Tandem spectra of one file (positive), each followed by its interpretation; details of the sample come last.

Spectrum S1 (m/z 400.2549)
STRONG, > 30 %	89.0599 [C4H9O2+], 101.0599 [C5H9O2+], 113.0599 [C6H9O2+], 117.0548 [C5H9O3+], 133.0862 [C6H13O3+]
MEDIUM, 10–30 %	87.0443 [C4H7O2+], 177.1125 [C8H17O4+], 319.1541, 347.1491, 351.2018 [C16H31O8+ loss of CH7NO], 365.1224, 365.1600
WEAK, ≤ 10 %	161.0813 [C7H13O4+], 273.1121, 287.1278, 291.1228, 301.1433, 305.1016, 305.1383, 319.1173, 323.1123, 329.1385, 337.1281, 337.1649, 347.1123, 383.1326, 383.1707, 383.2274 [C17H35O9+ loss of NH3]
Interpretation: Ion C17H38NO9+, likely [M+NH4]+ of C17H34O9; structure open. (p = 0.94). Retention time: 5.0 min.

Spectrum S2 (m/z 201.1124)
STRONG, > 30 %	111.0442 [C6H7O2+ loss of C4H10O2], 115.0754 [C6H11O2+ loss of C4H6O2], 129.0547 [C6H9O3+ loss of C4H8O], 201.1123 [C10H17O4+ precursor]
MEDIUM, 10–30 %	83.0493 [C5H7O+], 97.0649 [C6H9O+], 143.0704 [C7H11O3+ loss of C3H6O], 161.0811 [C7H13O4+ loss of C3H4]
WEAK, ≤ 10 %	85.0285, 95.0856, 123.0805, 141.0911, 169.0861 [C9H13O3+ loss of CH4O]
Interpretation: Composition C10H17O4+; not identified further. (p = 1.00). Retention time: 5.0 min.

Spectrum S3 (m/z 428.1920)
STRONG, > 30 %	287.1280 [C17H19O4+], 315.1228 [C18H19O5+], 329.1388 [C19H21O5+ loss of CH9NO4], 333.1339 [C18H21O6+ loss of C2H9NO3], 347.1494 [C19H23O6+ loss of CH7NO3], 365.1628, 375.1445 [C20H23O7+ loss of 2 H2O + NH3], 393.1554 [C20H25O8+ loss of H2O + NH3], 411.1701
MEDIUM, 10–30 %	227.1078 [C15H15O2+], 241.1236, 259.1335 [C16H19O3+], 269.1175 [C17H17O3+], 273.1125, 297.1123 [C18H17O4+], 301.1431 [C18H21O4+], 305.1387 [C17H21O5+], 319.1174 [C17H19O6+], 319.1544 [C18H23O5+], 343.1182 [C19H19O6+ loss of CH11NO3], 347.1125 [C18H19O7+ loss of C2H11NO2], 351.1450 [C18H23O7+ loss of C2H7NO2], 357.1331 [C20H21O6+ loss of H9NO3], 361.1283 [C19H21O7+ loss of CH9NO2], 365.1190, 379.1401 [C19H23O8+ loss of CH7NO], 393.1158, 411.1252
Interpretation: Ion C20H30NO9+, likely [M+NH4]+ of C20H26O9; structure open. (p = 0.98). Retention time: 5.1 min.

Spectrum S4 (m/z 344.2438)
STRONG, > 30 %	85.0286 [C4H5O2+], 344.2471 [C18H34NO5+ precursor]
MEDIUM, 10–30 %	81.0702 [C6H9+], 157.0499 [C7H9O4+], 267.1615, 309.1360
WEAK, ≤ 10 %	95.0856 [C7H11+], 105.0699, 119.0856, 121.1012, 123.1170 [C9H15+], 137.1326, 144.1022, 147.1170 [C11H15+], 165.1276 [C11H17O+], 170.1546, 203.1073, 231.1022, 245.1183, 249.1125, 263.1300, 267.1259, 277.1095, 281.1408, 285.1697, 291.1252, 295.1174, 327.1433
Interpretation: acylcarnitine; CAR 11:1;O; C18H33NO5; [M+H]+. Retention time: 5.1 min.

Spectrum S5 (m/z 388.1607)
STRONG, > 30 %	247.0965 [C14H15O4+], 265.1070 [C14H17O5+], 275.0917 [C15H15O5+], 307.1176 [C16H19O6+ loss of CH7NO3], 321.0971 [C16H17O7+ loss of CH9NO2], 353.1234 [C17H21O8+ loss of H2O + NH3]
MEDIUM, 10–30 %	135.0803 [C9H11O+], 161.0962 [C11H13O+], 189.0911 [C12H13O2+], 203.1067 [C13H15O2+], 205.0863 [C12H13O3+], 219.1018 [C13H15O3+], 221.1174 [C13H17O3+], 233.0813, 275.1273 [C16H19O4+], 279.1230 [C15H19O5+], 289.1432, 293.1021 [C15H17O6+ loss of C2H9NO3], 293.1384 [C16H21O5+ loss of CH5NO4], 307.1534, 311.1123 [C15H19O7+ loss of C2H7NO2], 321.1336, 325.1280 [C16H21O7+ loss of CH5NO2], 335.1121 [C17H19O7+ loss of 2 H2O + NH3], 335.1493, 339.1073 [C16H19O8+ loss of CH7NO], 353.1606, 371.1288
Interpretation: Ion C17H26NO9+, likely [M+NH4]+ of C17H22O9; structure open. Class: Prenol lipids. (p = 0.97). Retention time: 5.1 min.

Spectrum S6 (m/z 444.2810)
STRONG, > 30 %	89.0599 [C4H9O2+], 101.0599 [C5H9O2+], 133.0861 [C6H13O3+]
MEDIUM, 10–30 %	87.0443 [C4H7O2+], 113.0599 [C6H9O2+], 177.1125 [C8H17O4+], 395.2279 [C18H35O9+ loss of CH7NO]
WEAK, ≤ 10 %	107.0705, 117.0548, 117.0911, 131.0706, 145.0859, 175.0968, 219.1230, 221.1386, 285.1122, 303.1221, 309.1911, 317.1377, 331.1169, 345.1325, 349.1281, 363.1434, 381.1547, 391.1346, 409.1475, 427.1598, 427.2502
Interpretation: Ion C19H42NO10+, likely [M+NH4]+ of C19H38O10; structure open. (p = 0.99). Retention time: 5.1 min.
Candidates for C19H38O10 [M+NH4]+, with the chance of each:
0.07 COC(=O)CCCOCCOCCOCCOCCOCCOCCOCCO (in silico)
0.06 CCOC(=O)CCOCCOCCOCCOCCOCCOCCOCCO
0.87 something else

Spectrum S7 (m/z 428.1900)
STRONG, > 30 %	117.0548 [C5H9O3+], 145.0498 [C6H9O4+], 269.1173 [C17H17O3+], 287.1278 [C17H19O4+], 315.1228 [C18H19O5+], 329.1383 [C19H21O5+ loss of CH9NO4], 333.1331 [C18H21O6+ loss of C2H9NO3], 347.1493 [C19H23O6+ loss of CH7NO3], 351.1451 [C18H23O7+ loss of C2H7NO2], 361.1286 [C19H21O7+ loss of CH9NO2], 365.1600 [C19H25O7+ loss of CH5NO2], 375.1441 [C20H23O7+ loss of 2 H2O + NH3], 379.1409, 393.1546 [C20H25O8+ loss of H2O + NH3], 411.1683
MEDIUM, 10–30 %	199.1121 [C14H15O+], 227.1074 [C15H15O2+], 241.1229, 273.1125, 297.1120 [C18H17O4+], 301.1070 [C17H17O5+], 301.1434 [C18H21O4+], 305.1383 [C17H21O5+], 319.1171 [C17H19O6+], 329.1753, 343.1179 [C19H19O6+ loss of CH11NO3], 357.1333 [C20H21O6+ loss of H9NO3], 393.1158
Interpretation: Ion C20H30NO9+, likely [M+NH4]+ of C20H26O9; structure open. (p = 0.98). Retention time: 5.2 min.

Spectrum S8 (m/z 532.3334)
STRONG, > 30 %	87.0443 [C4H7O2+], 89.0599 [C4H9O2+], 99.0442 [C5H7O2+], 103.0391 [C4H7O3+], 127.0755 [C7H11O2+], 131.0706 [C6H11O3+], 133.0861 [C6H13O3+], 214.1918
MEDIUM, 10–30 %	117.0548 [C5H9O3+], 175.0970 [C8H15O4+], 177.1125 [C8H17O4+], 447.3455, 497.2943
WEAK, ≤ 10 %	81.0700 [C6H9+], 99.0806 [C6H11O+], 101.0599 [C5H9O2+], 103.0755 [C5H11O2+], 109.0650 [C7H9O+], 121.0648 [C8H9O+], 135.0804 [C9H11O+], 141.0546 [C7H9O3+], 161.0963 [C11H13O+], 179.0700 [C10H11O3+], 181.0863 [C10H13O3+], 271.0972 [C16H15O4+], 419.1331, 437.2383 [C20H37O10+ loss of C3H13NO2], 497.1704
Interpretation: Ion C23H50NO12+, likely [M+NH4]+ of C23H46O12; structure open. (p = 0.94). Retention time: 5.2 min.

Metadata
Source given for the study: environmental samples
MS platform: Q Exactive
Study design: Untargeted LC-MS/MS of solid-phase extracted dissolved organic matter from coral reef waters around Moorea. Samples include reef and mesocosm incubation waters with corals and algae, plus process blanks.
Sample: extract: solid-phase extraction (PPL); setting: coral reef, Moorea; material: reef seawater dissolved organic matter (PPL extract)
Project: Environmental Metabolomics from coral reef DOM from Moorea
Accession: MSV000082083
